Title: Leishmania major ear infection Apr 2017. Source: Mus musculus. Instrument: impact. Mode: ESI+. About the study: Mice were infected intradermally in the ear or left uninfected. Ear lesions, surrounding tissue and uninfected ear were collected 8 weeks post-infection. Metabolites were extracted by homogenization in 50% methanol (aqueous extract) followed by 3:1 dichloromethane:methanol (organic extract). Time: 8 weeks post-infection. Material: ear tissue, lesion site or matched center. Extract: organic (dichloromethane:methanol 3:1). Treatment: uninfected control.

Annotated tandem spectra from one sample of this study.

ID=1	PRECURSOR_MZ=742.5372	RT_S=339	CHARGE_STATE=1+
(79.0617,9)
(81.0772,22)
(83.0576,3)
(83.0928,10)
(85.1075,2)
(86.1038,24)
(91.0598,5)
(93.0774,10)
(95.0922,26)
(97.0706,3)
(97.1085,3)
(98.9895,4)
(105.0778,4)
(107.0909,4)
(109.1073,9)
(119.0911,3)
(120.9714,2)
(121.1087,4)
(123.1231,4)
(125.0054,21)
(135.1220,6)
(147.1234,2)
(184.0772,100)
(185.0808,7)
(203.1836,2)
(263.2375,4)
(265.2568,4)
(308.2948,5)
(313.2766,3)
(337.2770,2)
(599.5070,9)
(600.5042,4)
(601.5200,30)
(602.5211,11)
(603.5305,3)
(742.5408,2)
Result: Composition C41H77NO8P+; not identified further. Class: Glycerophospholipids. Estimated probability 0.99.
Annotated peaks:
- m/z 184.0772 C12H10NO+
- m/z 263.2375 C18H31O+
- m/z 308.2948 C20H38NO+
- m/z 599.5070 C39H67O4+
- m/z 600.5042 C38H66NO4+
- m/z 601.5200 C39H69O4+
- m/z 742.5408 C41H77NO8P+ precursor

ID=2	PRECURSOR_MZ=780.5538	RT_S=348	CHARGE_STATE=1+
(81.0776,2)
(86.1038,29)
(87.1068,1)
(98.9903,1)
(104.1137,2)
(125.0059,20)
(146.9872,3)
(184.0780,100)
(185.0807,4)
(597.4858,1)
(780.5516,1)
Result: Composition C42H80NNaO8P+; not identified further. This ion alone may not settle the call. Estimated probability 0.98.
Annotated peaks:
- m/z 184.0780 C12H10NO+
- m/z 780.5516 C42H80NNaO8P+ precursor

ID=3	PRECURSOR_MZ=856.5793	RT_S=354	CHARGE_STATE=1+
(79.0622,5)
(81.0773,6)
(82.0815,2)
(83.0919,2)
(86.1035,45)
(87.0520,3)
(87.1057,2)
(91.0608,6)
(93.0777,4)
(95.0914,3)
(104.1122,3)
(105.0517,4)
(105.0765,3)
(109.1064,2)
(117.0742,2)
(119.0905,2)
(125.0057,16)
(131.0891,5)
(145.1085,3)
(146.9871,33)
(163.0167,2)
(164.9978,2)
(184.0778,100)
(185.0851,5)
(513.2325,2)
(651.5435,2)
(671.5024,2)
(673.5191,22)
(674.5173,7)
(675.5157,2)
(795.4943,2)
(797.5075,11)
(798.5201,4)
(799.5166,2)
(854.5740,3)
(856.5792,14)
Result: Composition C48H84NNaO8P+; not identified further. Class: Glycerophospholipids. This ion alone may not settle the call. Estimated probability 0.97.
Annotated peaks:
- m/z 184.0778 C12H10NO+
- m/z 797.5075 C45H75NaO8P+ (loss of C3H9N)

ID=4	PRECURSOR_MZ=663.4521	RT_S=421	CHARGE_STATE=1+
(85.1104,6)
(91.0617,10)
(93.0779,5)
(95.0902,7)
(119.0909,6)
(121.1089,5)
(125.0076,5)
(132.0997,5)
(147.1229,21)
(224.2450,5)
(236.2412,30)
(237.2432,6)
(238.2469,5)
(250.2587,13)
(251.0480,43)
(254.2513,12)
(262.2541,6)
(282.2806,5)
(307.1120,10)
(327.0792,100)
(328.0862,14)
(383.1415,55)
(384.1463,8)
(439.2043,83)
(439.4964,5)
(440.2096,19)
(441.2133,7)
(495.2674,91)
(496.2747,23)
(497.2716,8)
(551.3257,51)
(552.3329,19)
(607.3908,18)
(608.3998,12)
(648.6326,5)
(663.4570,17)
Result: Tentative: Tris(2,4-di-tert-butylphenyl)phosphate (C42H63O4P, [M+H]+), CC(C)(C)c1ccc(OP(=O)(Oc2ccc(C(C)(C)C)cc2C(C)(C)C)Oc2ccc(C(C)(C)C)cc2C(C)(C)C)c(C(C)(C)C)c1, or a close isomer.
Annotated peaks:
- m/z 383.1415 C22H24O4P+
- m/z 439.2043 C26H32O4P+
- m/z 495.2674 C30H40O4P+
- m/z 607.3908 C38H56O4P+ (loss of C4H8)
- m/z 663.4570 C42H64O4P+ precursor

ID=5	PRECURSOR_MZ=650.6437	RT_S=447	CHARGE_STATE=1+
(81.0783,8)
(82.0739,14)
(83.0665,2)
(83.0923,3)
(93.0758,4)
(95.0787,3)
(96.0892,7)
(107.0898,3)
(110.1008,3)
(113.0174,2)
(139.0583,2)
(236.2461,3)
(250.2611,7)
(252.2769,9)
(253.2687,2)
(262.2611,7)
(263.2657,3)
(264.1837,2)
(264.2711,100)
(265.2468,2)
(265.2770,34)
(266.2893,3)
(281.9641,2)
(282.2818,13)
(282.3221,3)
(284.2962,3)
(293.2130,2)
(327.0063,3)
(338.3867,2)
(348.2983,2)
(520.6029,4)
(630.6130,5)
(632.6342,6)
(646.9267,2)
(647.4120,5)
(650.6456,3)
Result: Fragments are those of a ceramide. Mass fits Cer 18:1;O2/24:0, C42H83NO3, as [M+H]+.
Annotated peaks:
- m/z 264.2711 C18H34N+
- m/z 282.2818 C18H36NO+
- m/z 632.6342 C42H82NO2+ (loss of H2O)
- m/z 650.6456 C42H84NO3+ precursor

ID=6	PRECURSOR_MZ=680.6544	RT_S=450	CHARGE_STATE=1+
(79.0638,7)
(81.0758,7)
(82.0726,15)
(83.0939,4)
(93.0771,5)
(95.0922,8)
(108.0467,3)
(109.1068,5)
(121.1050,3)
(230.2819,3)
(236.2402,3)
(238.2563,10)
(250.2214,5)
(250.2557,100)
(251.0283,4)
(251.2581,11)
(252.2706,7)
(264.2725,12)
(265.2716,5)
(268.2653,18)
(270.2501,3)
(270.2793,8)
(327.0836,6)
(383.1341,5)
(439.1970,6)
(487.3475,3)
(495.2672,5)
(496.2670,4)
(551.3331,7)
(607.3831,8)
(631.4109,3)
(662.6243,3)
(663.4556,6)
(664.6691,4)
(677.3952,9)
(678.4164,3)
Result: Ion C43H86NO4+, likely [M+H]+ of C43H85NO4; structure open. Class: Sphingolipids. Estimated probability 0.92.
Annotated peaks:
- m/z 250.2557 C17H32N+
- m/z 252.2706 C17H34N+
- m/z 268.2653 C17H34NO+
- m/z 270.2793 C17H36NO+

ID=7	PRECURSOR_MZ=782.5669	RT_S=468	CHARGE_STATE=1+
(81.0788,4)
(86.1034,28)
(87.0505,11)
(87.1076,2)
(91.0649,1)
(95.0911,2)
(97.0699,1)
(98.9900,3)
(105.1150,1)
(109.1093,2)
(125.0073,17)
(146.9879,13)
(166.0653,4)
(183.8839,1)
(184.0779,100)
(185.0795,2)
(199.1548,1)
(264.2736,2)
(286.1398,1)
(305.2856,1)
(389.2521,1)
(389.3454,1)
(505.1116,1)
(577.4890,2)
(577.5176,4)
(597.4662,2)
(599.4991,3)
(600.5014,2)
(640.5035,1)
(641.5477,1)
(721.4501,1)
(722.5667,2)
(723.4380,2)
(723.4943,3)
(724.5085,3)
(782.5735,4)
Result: [M+H]+ of PC 36:4, C44H80NO8P. Estimated probability 1.00.
Annotated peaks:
- m/z 184.0779 C12H10NO+
- m/z 782.5735 C44H81NO8P+ precursor

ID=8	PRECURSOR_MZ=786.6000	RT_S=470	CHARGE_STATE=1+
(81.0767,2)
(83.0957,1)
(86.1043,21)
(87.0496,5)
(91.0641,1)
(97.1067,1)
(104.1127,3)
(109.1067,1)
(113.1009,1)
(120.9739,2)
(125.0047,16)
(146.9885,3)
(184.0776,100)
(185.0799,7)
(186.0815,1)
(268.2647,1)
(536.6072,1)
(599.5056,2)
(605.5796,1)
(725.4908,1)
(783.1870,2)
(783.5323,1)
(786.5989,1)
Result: Composition C44H85NO8P+; not identified further. Estimated probability 0.99.
Annotated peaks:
- m/z 184.0776 C12H10NO+
- m/z 786.5989 C44H85NO8P+ precursor

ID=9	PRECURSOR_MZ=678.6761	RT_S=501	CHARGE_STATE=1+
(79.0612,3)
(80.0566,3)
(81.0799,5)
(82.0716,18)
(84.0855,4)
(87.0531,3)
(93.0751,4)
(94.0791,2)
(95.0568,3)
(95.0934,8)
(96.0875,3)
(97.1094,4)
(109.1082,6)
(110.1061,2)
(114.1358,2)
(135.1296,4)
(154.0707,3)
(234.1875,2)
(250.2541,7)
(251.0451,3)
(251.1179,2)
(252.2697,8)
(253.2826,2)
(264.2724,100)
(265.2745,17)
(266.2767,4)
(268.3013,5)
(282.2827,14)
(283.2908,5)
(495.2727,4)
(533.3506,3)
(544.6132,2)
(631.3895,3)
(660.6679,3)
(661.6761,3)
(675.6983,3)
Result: Lipid: Cer 18:1;O2/26:0 (C44H87NO3, [M+H]+).
Annotated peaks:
- m/z 250.2541 C17H32N+
- m/z 252.2697 C17H34N+
- m/z 268.3013 C18H38N+
- m/z 282.2827 C18H36NO+

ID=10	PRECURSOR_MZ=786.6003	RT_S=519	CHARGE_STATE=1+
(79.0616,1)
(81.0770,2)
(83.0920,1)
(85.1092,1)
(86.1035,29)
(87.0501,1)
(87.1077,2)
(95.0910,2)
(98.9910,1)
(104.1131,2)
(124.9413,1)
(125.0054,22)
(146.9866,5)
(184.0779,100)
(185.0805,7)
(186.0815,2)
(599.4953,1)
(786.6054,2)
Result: Composition C44H85NO8P+; not identified further. Estimated probability 0.99.
Annotated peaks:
- m/z 184.0779 C12H10NO+
- m/z 786.6054 C44H85NO8P+ precursor

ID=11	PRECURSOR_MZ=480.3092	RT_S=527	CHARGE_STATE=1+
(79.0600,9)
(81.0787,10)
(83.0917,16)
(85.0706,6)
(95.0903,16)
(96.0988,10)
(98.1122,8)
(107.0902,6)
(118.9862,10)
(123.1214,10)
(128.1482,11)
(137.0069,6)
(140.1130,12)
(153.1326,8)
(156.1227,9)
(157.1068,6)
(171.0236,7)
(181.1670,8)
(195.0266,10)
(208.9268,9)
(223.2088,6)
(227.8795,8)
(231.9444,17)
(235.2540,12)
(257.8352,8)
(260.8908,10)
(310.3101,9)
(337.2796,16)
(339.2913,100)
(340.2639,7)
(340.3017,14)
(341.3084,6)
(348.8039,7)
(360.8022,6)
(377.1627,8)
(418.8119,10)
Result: LPE 18:1, C23H46NO7P, [M+H]+; lysophosphatidylethanolamine by its class-specific fragments.
Annotated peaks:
- m/z 310.3101 C20H40NO+
- m/z 339.2913 C21H39O3+
- m/z 340.2639 C16H39NO4P+
- m/z 341.3084 C21H41O3+
